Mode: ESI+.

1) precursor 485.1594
405.280[4]
392.122[14]
391.117[75] (C23H19O6+ (C6H6O lost))
380.119[4]
379.118[56] (C22H19O6+)
325.886[4]
298.079[7]
297.076[100] (C17H13O5+)
289.071[15] (C15H13O6+)
285.075[67] (C16H13O5+)
273.076[18] (C15H13O5+)
271.060[38] (C15H11O5+)
253.050[15] (C15H9O4+)
195.029[100] (C9H7O5+)
183.029[25] (C8H7O5+)
177.018[31] (C9H5O4+)
165.018[37] (C8H5O4+)
150.959[3]
121.065[28] (C8H9O+)
107.049[43] (C7H7O+)
106.981[4]
50.066[3]
Assignment: Ion C29H25O7+, likely [M+H]+ of C29H24O7; structure open. Likely class: Diarylheptanoids. Estimated probability 1.00. Elutes at 350 s.

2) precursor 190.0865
190.085[22] (C11H12NO2+ precursor)
172.076[32] (C11H10NO+ (H2O lost))
149.023[11]
130.065[100] (C9H8N+ (C2H4O2 lost))
89.873[2]
55.018[16] (C3H3O+)
Assignment: Ion C11H12NO2+, likely [M+H]+ of C11H11NO2; structure open. Likely class: Indoles and derivatives. Estimated probability 0.98. Elutes at 224 s.
Ranked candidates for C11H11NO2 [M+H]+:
Indole-3-propionic acid, O=C(O)CCc1c[nH]c2ccccc12 (0.44)
other (0.56)

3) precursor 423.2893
423.290[30] (C28H39O3+ precursor)
191.106[31] (C12H15O2+)
189.091[6] (C12H13O2+)
175.148[7] (C13H19+)
173.134[7]
151.076[100] (C9H11O2+)
149.132[10] (C11H17+)
135.116[8] (C10H15+)
133.101[6] (C10H13+)
123.116[7] (C9H15+)
121.101[11] (C9H13+)
119.086[7] (C9H11+)
109.101[12] (C8H13+)
107.085[11] (C8H11+)
105.071[6] (C8H9+)
95.085[9] (C7H11+)
93.070[8] (C7H9+)
81.070[9] (C6H9+)
57.007[5]
Assignment: The ion is C28H39O3+. Estimated probability 1.00. Elutes at 452 s.

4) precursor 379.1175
285.075[100] (C16H13O5+ (C6H6O lost))
273.075[56] (C15H13O5+)
201.024[5]
183.028[92] (C8H7O5+)
165.018[72] (C8H5O4+)
136.106[5]
131.999[5]
109.940[5]
107.049[32] (C7H7O+)
54.000[5]
Assignment: The ion is C22H19O6+. Likely class: Diarylheptanoids. Estimated probability 1.00. Elutes at 312 s.

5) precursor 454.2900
314.277[7]
313.273[100] (C19H37O3+)
300.264[2]
299.258[3]
257.247[7] (C16H33O2+)
251.101[2]
178.882[2]
155.011[4]
109.101[10] (C8H13+)
97.101[3]
95.086[11] (C7H11+)
85.101[13] (C6H13+)
83.086[8] (C6H11+)
81.070[5] (C6H9+)
71.086[21] (C5H11+)
69.070[4]
57.070[22] (C4H9+)
57.034[9] (C3H5O+)
Assignment: The ion is C21H45NO7P+. Likely class: Glycerophospholipids. Estimated probability 1.00. Elutes at 365 s.

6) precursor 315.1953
315.195[100] (C20H27O3+ precursor)
304.786[7]
269.190[10] (C19H25O+ (CH2O2 lost))
251.096[10]
203.146[8]
149.132[8] (C11H17+)
119.086[9] (C9H11+)
118.889[7]
95.086[13] (C7H11+)
81.070[7] (C6H9+)
67.055[7] (C5H7+)
Assignment: The ion is C20H27O3+. Estimated probability 0.99. Elutes at 343 s.

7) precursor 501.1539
459.084[3]
407.111[19] (C23H19O7+ (C6H6O lost))
398.329[3]
395.113[12] (C22H19O7+)
313.071[25] (C17H13O6+)
301.072[6] (C16H13O6+)
289.068[5]
271.060[17] (C15H11O5+)
267.063[5]
259.060[5] (C14H11O5+)
255.065[4] (C15H11O4+)
238.875[3]
195.029[24] (C9H7O5+)
191.034[5] (C10H7O4+)
183.030[4]
177.018[5] (C9H5O4+)
165.019[4] (C8H5O4+)
151.039[5] (C8H7O3+)
123.044[6] (C7H7O2+)
107.049[100] (C7H7O+)
71.915[3]
Assignment: Ion C29H25O8+, likely [M+H]+ of C29H24O8; structure open. Likely class: Diarylheptanoids. Estimated probability 0.97. Elutes at 316 s.
Ranked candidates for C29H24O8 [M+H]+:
gericudranin D, O=C1c2c(O)c(Cc3ccc(O)cc3)c(O)c(Cc3ccc(O)cc3)c2OC(c2ccc(O)cc2)C1O (0.13)
other (0.87)

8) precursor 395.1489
301.107[67] (C17H17O5+ (C6H6O lost))
289.107[28] (C16H17O5+)
195.065[72] (C10H11O4+)
183.065[21] (C9H11O4+)
180.177[5]
177.055[9] (C10H9O3+)
153.055[42] (C8H9O3+)
135.855[4]
112.894[5]
107.049[100] (C7H7O+)
Assignment: The ion is C23H23O6+. Likely class: Diarylheptanoids. Estimated probability 1.00. Elutes at 337 s.

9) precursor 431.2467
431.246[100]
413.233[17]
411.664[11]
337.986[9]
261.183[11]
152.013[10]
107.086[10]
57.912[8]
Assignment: Unassigned. Elutes at 309 s.

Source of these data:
Sample origin: Rattus
Acquired on: Q Exactive
Study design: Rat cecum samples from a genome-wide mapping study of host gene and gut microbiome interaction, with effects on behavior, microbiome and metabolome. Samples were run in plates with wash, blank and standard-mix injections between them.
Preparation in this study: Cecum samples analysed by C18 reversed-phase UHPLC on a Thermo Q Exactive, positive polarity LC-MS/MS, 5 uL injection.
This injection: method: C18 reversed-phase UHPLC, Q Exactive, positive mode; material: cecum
Dataset: SEED - Rat Cecum
Accession: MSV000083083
